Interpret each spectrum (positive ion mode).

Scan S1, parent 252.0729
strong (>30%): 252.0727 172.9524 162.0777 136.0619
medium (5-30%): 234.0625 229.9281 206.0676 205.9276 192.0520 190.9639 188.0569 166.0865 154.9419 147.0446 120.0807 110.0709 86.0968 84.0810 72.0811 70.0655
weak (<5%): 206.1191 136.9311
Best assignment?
C9H10N5O4+; most likely C9H9N5O4 as [M+H]+. No structure assigned. RT = 37 s.
Fragment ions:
110.0709: C5H8N3+
136.0619: C5H6N5+
162.0777: C7H8N5+ loss of C2H2O4
188.0569: C8H6N5O+ loss of CH2O2 + H2O
192.0520: C7H6N5O2+ loss of C2H4O2
206.0676: C8H8N5O2+ loss of CH2O2
234.0625: C9H8N5O3+ loss of H2O
252.0727: C9H10N5O4+ precursor
Structure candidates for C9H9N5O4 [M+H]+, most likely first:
2-(9H-purin-6-ylamino)butanedioic acid, O=C(O)CC(Nc1ncnc2[nH]cnc12)C(=O)O, p=0.49
O=C(O)CC(N=c1ncnc2[nH][nH]cc1-2)C(=O)O (in silico), p=0.04
other, p=0.47

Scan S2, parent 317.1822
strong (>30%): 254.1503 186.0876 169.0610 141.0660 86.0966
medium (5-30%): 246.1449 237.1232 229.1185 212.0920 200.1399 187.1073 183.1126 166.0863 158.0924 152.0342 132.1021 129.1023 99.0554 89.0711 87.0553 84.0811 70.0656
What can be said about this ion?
C13H25N4O5+; most likely C13H24N4O5 as [M+H]+. No structure assigned. RT = 37 s.
Fragment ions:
70.0656: C4H8N+
84.0811: C5H10N+
86.0966: C5H12N+
87.0553: C3H7N2O+
89.0711: C3H9N2O+
99.0554: C4H7N2O+
129.1023: C6H13N2O+
132.1021: C6H14NO2+
141.0660: C6H9N2O2+
152.0342: C7H6NO3+
158.0924: C6H12N3O2+
166.0863: C9H12NO2+
169.0610: C7H9N2O3+
183.1126: C9H15N2O2+
186.0876: C7H12N3O3+
187.1073: C8H15N2O3+
200.1399: C9H18N3O2+
212.0920: C10H14NO4+
229.1185: C10H17N2O4+ loss of C3H8N2O
237.1232: C12H17N2O3+ loss of CH8N2O2
246.1449: C10H20N3O4+ loss of C3H5NO
254.1503: C12H20N3O3+ loss of CH5NO2
Structure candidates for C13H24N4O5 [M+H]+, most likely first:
Ala-Asn-Leu, CC(C)CC(NC(=O)C(CC(N)=O)NC(=O)C(C)N)C(=O)O, p=0.14
Ala-Asn-Ile, CCC(C)C(NC(=O)C(CC(N)=O)NC(=O)C(C)N)C(=O)O, p=0.07
other, p=0.79

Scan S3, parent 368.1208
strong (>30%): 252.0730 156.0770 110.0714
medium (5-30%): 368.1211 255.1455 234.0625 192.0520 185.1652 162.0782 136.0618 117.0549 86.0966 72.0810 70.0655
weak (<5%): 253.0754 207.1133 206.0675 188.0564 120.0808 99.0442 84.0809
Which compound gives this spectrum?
C14H18N5O7+; most likely C14H17N5O7 as [M+H]+. No structure assigned. Class: Purine nucleosides. RT = 37 s.
Fragment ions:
70.0655: C4H8N+
72.0810: C4H10N+
84.0809: C5H10N+
86.0966: C5H12N+
110.0714: C5H8N3+
117.0549: C5H9O3+
136.0618: C5H6N5+
156.0770: C6H10N3O2+
162.0782: C7H8N5+
192.0520: C7H6N5O2+
206.0675: C8H8N5O2+
207.1133: C11H15N2O2+
234.0625: C9H8N5O3+
252.0730: C9H10N5O4+
368.1211: C14H18N5O7+ precursor
Structure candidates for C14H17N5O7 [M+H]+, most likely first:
O=C(O)CC(Nc1ncnc2c1ncn2C1CC(O)C(CO)O1)C(=O)O (in silico), p=0.22
other, p=0.78

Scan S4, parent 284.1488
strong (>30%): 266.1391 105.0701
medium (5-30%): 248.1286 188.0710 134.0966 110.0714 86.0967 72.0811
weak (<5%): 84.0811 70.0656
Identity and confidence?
C14H22NO5+; most likely C14H21NO5 as [M+H]+. No structure assigned. RT = 38 s.
Fragment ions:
72.0811: C4H10N+
84.0811: C5H10N+
86.0967: C5H12N+
105.0701: C8H9+
134.0966: C9H12N+
188.0710: C11H10NO2+ loss of C3H12O3
248.1286: C14H18NO3+ loss of 2 H2O
266.1391: C14H20NO4+ loss of H2O

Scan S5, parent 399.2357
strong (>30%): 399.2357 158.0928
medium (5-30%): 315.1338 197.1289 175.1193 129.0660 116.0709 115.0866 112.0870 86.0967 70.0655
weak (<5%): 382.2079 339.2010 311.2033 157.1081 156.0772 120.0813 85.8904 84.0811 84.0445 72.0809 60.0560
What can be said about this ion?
C17H31N6O5+; most likely C17H30N6O5 as [M+H]+. No structure assigned. RT = 38 s.
Fragment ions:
70.0655: C4H8N+
84.0445: C4H6NO+
84.0811: C5H10N+
86.0967: C5H12N+
112.0870: C5H10N3+
115.0866: C5H11N2O+
116.0709: C5H10NO2+
120.0813: C8H10N+
129.0660: C5H9N2O2+
156.0772: C6H10N3O2+
157.1081: C6H13N4O+
158.0928: C6H12N3O2+
175.1193: C6H15N4O2+
197.1289: C10H17N2O2+
311.2033: C10H27N6O5+ loss of C7H4
382.2079: C17H28N5O5+ loss of NH3
399.2357: C17H31N6O5+ precursor
Structure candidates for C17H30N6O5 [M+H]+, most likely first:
CC(C)CC(NC(=O)C1CCC(=O)N1)C(=O)NC(CCCN=C(N)N)C(=O)O, p=0.45
Pyroglutamylisoleucylarginine, CCC(C)C(NC(=O)C1CCC(=O)N1)C(=O)NC(CCCN=C(N)N)C(=O)O, p=0.12
other, p=0.43

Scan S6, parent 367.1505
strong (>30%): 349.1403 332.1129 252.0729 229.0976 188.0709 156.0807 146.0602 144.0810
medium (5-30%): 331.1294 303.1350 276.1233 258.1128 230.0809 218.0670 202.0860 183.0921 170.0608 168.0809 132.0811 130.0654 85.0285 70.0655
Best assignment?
Tentative: 1-beta-D-Glucopyranosyl-L-tryptophan (C17H22N2O7, [M+H]+), NC(Cc1cn(C2OC(CO)C(O)C(O)C2O)c2ccccc12)C(=O)O, or a close isomer. RT = 40 s.
Fragment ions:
85.0285: C4H5O2+
130.0654: C9H8N+
132.0811: C9H10N+
144.0810: C10H10N+
146.0602: C9H8NO+
156.0807: C11H10N+
168.0809: C12H10N+
170.0608: C11H8NO+
183.0921: C12H11N2+
188.0709: C11H10NO2+
202.0860: C12H12NO2+
218.0670: C8H12NO6+
229.0976: C13H13N2O2+
230.0809: C13H12NO3+
258.1128: C15H16NO3+
276.1233: C15H18NO4+ loss of C2H5NO3
303.1350: C16H19N2O4+ loss of CH2O2 + H2O
332.1129: C17H18NO6+ loss of H2O + NH3

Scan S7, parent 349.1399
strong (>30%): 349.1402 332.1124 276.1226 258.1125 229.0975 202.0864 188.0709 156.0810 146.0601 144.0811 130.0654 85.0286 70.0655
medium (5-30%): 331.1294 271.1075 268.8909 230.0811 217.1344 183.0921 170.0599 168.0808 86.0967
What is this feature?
Composition C17H21N2O6+; not identified further. May be an in-source fragment of S6. RT = 40 s.
Fragment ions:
70.0655: C4H8N+
85.0286: C4H5O2+
86.0967: C5H12N+
130.0654: C9H8N+
144.0811: C10H10N+
146.0601: C9H8NO+
156.0810: C11H10N+
168.0808: C12H10N+
170.0599: C11H8NO+
183.0921: C12H11N2+
188.0709: C11H10NO2+
202.0864: C12H12NO2+
217.1344: C13H17N2O+
229.0975: C13H13N2O2+
230.0811: C13H12NO3+
258.1125: C15H16NO3+ loss of C2H5NO3
271.1075: C15H15N2O3+ loss of C2H6O3
276.1226: C15H18NO4+ loss of C2H3NO2
331.1294: C17H19N2O5+ loss of H2O
332.1124: C17H18NO6+ loss of NH3
349.1402: C17H21N2O6+ precursor

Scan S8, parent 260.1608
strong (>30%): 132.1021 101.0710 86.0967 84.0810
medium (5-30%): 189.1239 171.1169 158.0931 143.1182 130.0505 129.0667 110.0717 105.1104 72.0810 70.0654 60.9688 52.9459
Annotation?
C11H22N3O4+; most likely C11H21N3O4 as [M+H]+. No structure assigned. RT = 41 s.
Fragment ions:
70.0654: C4H8N+
72.0810: C4H10N+
84.0810: C5H10N+
86.0967: C5H12N+
101.0710: C4H9N2O+
110.0717: C5H8N3+
129.0667: C5H9N2O2+
130.0505: C5H8NO3+
132.1021: C6H14NO2+
143.1182: C7H15N2O+
158.0931: C6H12N3O2+
189.1239: C8H17N2O3+ loss of C3H5NO
Structure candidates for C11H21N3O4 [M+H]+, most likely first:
Ala-Gly-Leu, CC(C)CC(NC(=O)CNC(=O)C(C)N)C(=O)O, p=0.45
Ala-Gly-Ile, CCC(C)C(NC(=O)CNC(=O)C(C)N)C(=O)O, p=0.07
other, p=0.48

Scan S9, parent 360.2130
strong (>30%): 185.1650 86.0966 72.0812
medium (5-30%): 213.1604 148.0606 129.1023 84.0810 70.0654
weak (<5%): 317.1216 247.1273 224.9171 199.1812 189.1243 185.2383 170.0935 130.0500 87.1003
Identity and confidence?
C16H30N3O6+; most likely C16H29N3O6 as [M+H]+. No structure assigned. Class: Polypeptides. RT = 42 s.
Fragment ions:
70.0654: C4H8N+
72.0812: C4H10N+
84.0810: C5H10N+
86.0966: C5H12N+
129.1023: C6H13N2O+
130.0500: C5H8NO3+
148.0606: C5H10NO4+
170.0935: C7H12N3O2+
185.1650: C10H21N2O+
199.1812: C11H23N2O+
213.1604: C11H21N2O2+
Structure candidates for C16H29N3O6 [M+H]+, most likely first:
Ile-Val-Glu, CCC(C)C(N)C(=O)NC(C(=O)NC(CCC(=O)O)C(=O)O)C(C)C, p=0.48
Leu-Val-Glu, CC(C)CC(N)C(=O)NC(C(=O)NC(CCC(=O)O)C(=O)O)C(C)C, p=0.06
Val-Ile-Glu, CCC(C)C(NC(=O)C(N)C(C)C)C(=O)NC(CCC(=O)O)C(=O)O, p=0.04
other, p=0.42

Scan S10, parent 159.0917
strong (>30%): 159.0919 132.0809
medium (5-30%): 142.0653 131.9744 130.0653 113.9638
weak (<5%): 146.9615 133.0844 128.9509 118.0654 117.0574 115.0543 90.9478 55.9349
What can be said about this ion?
Composition C10H11N2+; not identified further. RT = 46 s.
Fragment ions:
130.0653: C9H8N+ loss of CH3N
132.0809: C9H10N+ loss of HCN
142.0653: C10H8N+ loss of NH3
159.0919: C10H11N2+ precursor

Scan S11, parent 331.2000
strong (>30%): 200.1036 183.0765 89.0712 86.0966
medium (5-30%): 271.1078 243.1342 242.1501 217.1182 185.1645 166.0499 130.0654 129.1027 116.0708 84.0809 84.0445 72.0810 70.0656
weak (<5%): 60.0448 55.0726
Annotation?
C14H27N4O5+; most likely C14H26N4O5 as [M+H]+. No structure assigned. Class: Polypeptides. RT = 47 s.
Fragment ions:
60.0448: C2H6NO+
70.0656: C4H8N+
72.0810: C4H10N+
84.0445: C4H6NO+
84.0809: C5H10N+
86.0966: C5H12N+
89.0712: C3H9N2O+
116.0708: C5H10NO2+
129.1027: C6H13N2O+
130.0654: C9H8N+
166.0499: C8H8NO3+
183.0765: C8H11N2O3+
185.1645: C10H21N2O+
200.1036: C8H14N3O3+
217.1182: C9H17N2O4+
242.1501: C11H20N3O3+ loss of C3H7NO2
243.1342: C11H19N2O4+ loss of C3H8N2O

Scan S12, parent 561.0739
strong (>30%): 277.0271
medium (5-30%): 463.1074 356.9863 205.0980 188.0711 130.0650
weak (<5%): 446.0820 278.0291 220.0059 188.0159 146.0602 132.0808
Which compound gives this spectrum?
Not annotated. RT = 48 s

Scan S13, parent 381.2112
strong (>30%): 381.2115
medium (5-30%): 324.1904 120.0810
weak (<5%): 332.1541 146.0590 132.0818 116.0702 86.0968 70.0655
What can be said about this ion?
C16H30N4NaO5+; most likely C16H30N4O5 as [M+Na]+. No structure assigned. Another ion of the same compound would help confirm this. RT = 49 s.
Fragment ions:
70.0655: C4H8N+
86.0968: C5H12N+
116.0702: C5H10NO2+
120.0810: C8H10N+
132.0818: C9H10N+
146.0590: C7H6N4+•
324.1904: C14H27N3NaO4+ loss of C2H3NO
381.2115: C16H30N4NaO5+ precursor

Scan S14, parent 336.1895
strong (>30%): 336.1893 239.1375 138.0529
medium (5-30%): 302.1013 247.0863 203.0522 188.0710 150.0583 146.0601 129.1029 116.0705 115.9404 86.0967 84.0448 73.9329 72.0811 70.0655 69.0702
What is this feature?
C15H27N3NaO4+; most likely C15H27N3O4 as [M+Na]+. No structure assigned. RT = 56 s.
Fragment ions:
69.0702: C5H9+
70.0655: C4H8N+
72.0811: C4H10N+
84.0448: C4H6NO+
86.0967: C5H12N+
116.0705: C5H10NO2+
129.1029: C6H13N2O+
138.0529: C5H9NNaO2+
146.0601: C9H8NO+
239.1375: C10H20N2NaO3+ loss of C5H7NO
336.1893: C15H27N3NaO4+ precursor
Structure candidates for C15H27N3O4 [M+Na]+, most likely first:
Val-Val-Pro, CC(C)C(N)C(=O)NC(C(=O)N1CCCC1C(=O)O)C(C)C, p=0.44
other, p=0.56

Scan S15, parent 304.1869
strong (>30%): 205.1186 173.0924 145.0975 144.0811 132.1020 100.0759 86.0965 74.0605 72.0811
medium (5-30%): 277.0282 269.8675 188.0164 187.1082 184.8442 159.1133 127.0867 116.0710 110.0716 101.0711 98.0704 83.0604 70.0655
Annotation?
C13H26N3O5+; most likely C13H25N3O5 as [M+H]+. No structure assigned. RT = 59 s.
Fragment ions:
70.0655: C4H8N+
72.0811: C4H10N+
74.0605: C3H8NO+
83.0604: C4H7N2+
86.0965: C5H12N+
100.0759: C5H10NO+
101.0711: C4H9N2O+
110.0716: C5H8N3+
116.0710: C5H10NO2+
127.0867: C6H11N2O+
132.1020: C6H14NO2+
144.0811: C10H10N+
145.0975: C6H13N2O2+
159.1133: C7H15N2O2+
173.0924: C7H13N2O3+
187.1082: C8H15N2O3+
205.1186: C8H17N2O4+ loss of C5H9NO
Structure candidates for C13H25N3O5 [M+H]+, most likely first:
Thr-Ala-Ile, CCC(C)C(NC(=O)C(C)NC(=O)C(N)C(C)O)C(=O)O, p=0.26
Thr-Ala-Leu, CC(C)CC(NC(=O)C(C)NC(=O)C(N)C(C)O)C(=O)O, p=0.09
other, p=0.65

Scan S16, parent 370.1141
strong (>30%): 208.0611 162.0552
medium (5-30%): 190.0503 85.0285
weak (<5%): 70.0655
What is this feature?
C16H20NO9+; most likely C16H19NO9 as [M+H]+. No structure assigned. RT = 65 s.
Fragment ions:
85.0285: C4H5O2+
162.0552: C9H8NO2+
190.0503: C10H8NO3+
208.0611: C10H10NO4+
Structure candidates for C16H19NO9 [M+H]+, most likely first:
7-hydroxy-2-oxindole-3-acetic acid beta-glucoside, O=C(O)CC1C(=O)Nc2c(OC3OC(CO)C(O)C(O)C3O)cccc21, p=0.14
other, p=0.86

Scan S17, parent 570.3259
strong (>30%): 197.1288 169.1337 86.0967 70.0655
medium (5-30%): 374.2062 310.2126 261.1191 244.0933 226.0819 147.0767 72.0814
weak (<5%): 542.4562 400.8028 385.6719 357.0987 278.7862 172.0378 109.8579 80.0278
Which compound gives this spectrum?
C25H44N7O8+; most likely C25H43N7O8 as [M+H]+. No structure assigned. RT = 65 s.
Fragment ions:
70.0655: C4H8N+
72.0814: C4H10N+
86.0967: C5H12N+
147.0767: C5H11N2O3+
169.1337: C9H17N2O+
197.1288: C10H17N2O2+
226.0819: C9H12N3O4+
261.1191: C9H17N4O5+
310.2126: C16H28N3O3+

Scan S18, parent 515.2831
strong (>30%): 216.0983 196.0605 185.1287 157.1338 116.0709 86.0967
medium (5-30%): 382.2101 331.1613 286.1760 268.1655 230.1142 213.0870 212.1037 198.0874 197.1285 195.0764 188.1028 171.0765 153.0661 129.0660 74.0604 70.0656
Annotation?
C22H39N6O8+; most likely C22H38N6O8 as [M+H]+. No structure assigned. RT = 68 s.
Fragment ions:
70.0656: C4H8N+
74.0604: C3H8NO+
86.0967: C5H12N+
116.0709: C5H10NO2+
129.0660: C5H9N2O2+
153.0661: C7H9N2O2+
157.1338: C8H17N2O+
171.0765: C7H11N2O3+
185.1287: C9H17N2O2+
188.1028: C7H14N3O3+
195.0764: C9H11N2O3+
196.0605: C9H10NO4+
197.1285: C10H17N2O2+
198.0874: C8H12N3O3+
212.1037: C9H14N3O3+
213.0870: C9H13N2O4+
216.0983: C8H14N3O4+
230.1142: C9H16N3O4+
268.1655: C13H22N3O3+
286.1760: C13H24N3O4+
331.1613: C13H23N4O6+
382.2101: C17H28N5O5+
Structure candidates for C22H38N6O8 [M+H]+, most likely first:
CC(C)CC(NC(=O)C(C)N)C(=O)NC(C(=O)NC(CC(N)=O)C(=O)N1CCCC1C(=O)O)C(C)O (in silico), p=0.17
other, p=0.83

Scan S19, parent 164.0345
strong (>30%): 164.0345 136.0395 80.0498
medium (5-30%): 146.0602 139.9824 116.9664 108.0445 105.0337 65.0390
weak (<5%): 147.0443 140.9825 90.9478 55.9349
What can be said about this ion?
Composition C8H6NO3+; not identified further. RT = 78 s.
Fragment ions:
65.0390: C5H5+ loss of C3HNO3
80.0498: C5H6N+ loss of C3O3
105.0337: C7H5O+ loss of CHNO2
108.0445: C6H6NO+ loss of C2O2
136.0395: C7H6NO2+ loss of CO
164.0345: C8H6NO3+ precursor
Structure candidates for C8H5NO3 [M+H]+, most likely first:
O=c1[nH]c2ccccc2oc1=O, p=0.15
O=C1Oc2ccccc2C1=NO (in silico), p=0.04
other, p=0.81

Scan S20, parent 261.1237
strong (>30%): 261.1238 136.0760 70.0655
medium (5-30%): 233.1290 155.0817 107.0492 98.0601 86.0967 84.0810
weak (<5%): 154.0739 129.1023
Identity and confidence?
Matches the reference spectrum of cyclo(tyrosyl-prolyl). Formula C14H16N2O3, ion [M+H]+, structure O=C1C(Cc2ccc(O)cc2)N=C(O)C2CCCN12. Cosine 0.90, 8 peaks. RT = 80 s.
Fragment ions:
70.0655: C4H8N+ pyrrolinium (proline/pyrrolidine immonium)
98.0601: C5H8NO+
107.0492: C7H7O+ hydroxybenzyl
136.0760: C8H10NO+ tyrosine immonium
155.0817: C7H11N2O2+
233.1290: C13H17N2O2+ loss of CO
261.1238: C14H17N2O3+ precursor

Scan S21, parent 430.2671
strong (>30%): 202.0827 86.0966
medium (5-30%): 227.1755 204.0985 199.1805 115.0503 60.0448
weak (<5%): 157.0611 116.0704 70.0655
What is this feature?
C19H36N5O6+; most likely C19H35N5O6 as [M+H]+. No structure assigned. RT = 85 s.
Fragment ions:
60.0448: C2H6NO+
86.0966: C5H12N+
115.0503: C4H7N2O2+
116.0704: C5H10NO2+
199.1805: C11H23N2O+
202.0827: C7H12N3O4+
204.0985: C7H14N3O4+
227.1755: C12H23N2O2+

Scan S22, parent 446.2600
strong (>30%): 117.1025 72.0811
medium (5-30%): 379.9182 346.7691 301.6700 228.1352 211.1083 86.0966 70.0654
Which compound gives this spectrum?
C19H36N5O7+; most likely C19H35N5O7 as [M+H]+. No structure assigned. RT = 88 s.
Fragment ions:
70.0654: C4H8N+
72.0811: C4H10N+
86.0966: C5H12N+
117.1025: C5H13N2O+
211.1083: C10H15N2O3+
228.1352: C10H18N3O3+
Structure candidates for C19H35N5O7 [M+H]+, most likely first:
CC(C)CC(NC(=O)C(CO)NC(=O)C(CCC(N)=O)NC(=O)C(N)C(C)C)C(=O)O (in silico), p=0.10
CCC(C)C(NC(=O)C(CO)NC(=O)C(CCC(N)=O)NC(=O)C(N)C(C)C)C(=O)O (in silico), p=0.05
other, p=0.85

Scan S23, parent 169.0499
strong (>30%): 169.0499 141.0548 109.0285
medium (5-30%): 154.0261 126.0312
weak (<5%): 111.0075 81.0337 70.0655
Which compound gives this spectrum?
C8H9O4+; most likely C8H8O4 as [M+H]+. No structure assigned. RT = 90 s.
Fragment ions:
81.0337: C5H5O+ loss of C3H4O3
109.0285: C6H5O2+ loss of C2H4O2
111.0075: C5H3O3+ loss of C3H6O
126.0312: C6H6O3+•
141.0548: C7H9O3+ loss of CO
169.0499: C8H9O4+ precursor
Structure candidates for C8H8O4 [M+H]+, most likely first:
2,6-Dimethoxyquinone, COC1=CC(=O)C=C(OC)C1=O, p=0.30
2,5-Dimethoxy-1,4-benzoquinone, COC1=CC(=O)C(OC)=CC1=O, p=0.17
4,5-dimethoxycyclohexa-3,5-diene-1,2-dione, COC1=CC(=O)C(=O)C=C1OC, p=0.09
3,5-dimethoxycyclohexa-3,5-diene-1,2-dione, COC1=CC(=O)C(=O)C(OC)=C1, p=0.05
other, p=0.39

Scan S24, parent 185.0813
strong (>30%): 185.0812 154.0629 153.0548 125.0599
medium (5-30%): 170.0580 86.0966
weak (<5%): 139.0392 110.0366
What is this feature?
[M+H]+ of 3,4,5-Trimethoxyphenol (C9H12O4); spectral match. COc1cc(O)cc(OC)c1OC. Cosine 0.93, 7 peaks. RT = 91 s.
Fragment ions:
125.0599: C7H9O2+ loss of C2H4O2
139.0392: C7H7O3+ loss of C2H6O
153.0548: C8H9O3+ loss of CH4O
154.0629: C8H10O3+•
185.0812: C9H13O4+ precursor

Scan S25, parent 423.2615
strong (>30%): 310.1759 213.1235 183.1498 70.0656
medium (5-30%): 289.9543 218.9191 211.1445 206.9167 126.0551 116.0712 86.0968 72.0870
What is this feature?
C21H35N4O5+; most likely C21H34N4O5 as [M+H]+. No structure assigned. RT = 92 s.
Fragment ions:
70.0656: C4H8N+
86.0968: C5H12N+
116.0712: C5H10NO2+
126.0551: C6H8NO2+
183.1498: C10H19N2O+
211.1445: C11H19N2O2+
213.1235: C10H17N2O3+
310.1759: C15H24N3O4+
Structure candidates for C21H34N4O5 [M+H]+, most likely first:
CC(C)CC(N)C(=O)N1CCCC1C(=O)N1CCCC1C(=O)N1CCCC1C(=O)O (in silico), p=0.12
CCC(C)C(N)C(=O)N1CCCC1C(=O)N1CCCC1C(=O)N1CCCC1C(=O)O (in silico), p=0.09
other, p=0.79

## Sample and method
Source: Mus musculus
Instrument: Q Exactive
Method: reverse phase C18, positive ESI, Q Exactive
Extract: methanol-water (1:1)
Data set: ABX 3D Mouse Plates 1-16
MassIVE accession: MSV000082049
